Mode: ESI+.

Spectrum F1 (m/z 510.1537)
tall at m/z 492.1429 [C23H19FN7O5+ (loss of H2O)].
medium at m/z 464.1479 [C22H19FN7O4+ (loss of CH2O2)], 493.1457, 494.1406.
short at m/z 368.1346.
Interpretation: Formula only (level 4): ion C23H21FN7O6+; adduct uncertain.

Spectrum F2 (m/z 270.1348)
tall at m/z 225.1133 [C13H13N4+ (loss of CH3NO)], 252.1242 [C14H14N5+ (loss of H2O)].
medium at m/z 226.1168, 237.1134, 253.1296.
Interpretation: Ion C14H16N5O+, likely [M+H]+ of C14H15N5O; structure open.
Ranked candidates for C14H15N5O [M+H]+: Cc1ccc(Nc2ncnc3c2cnn3C)c(CO)c1 (in silico) (0.14); none of these (0.86)

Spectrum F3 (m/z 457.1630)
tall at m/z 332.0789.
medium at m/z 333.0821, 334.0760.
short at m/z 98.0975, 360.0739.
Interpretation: Unknown.
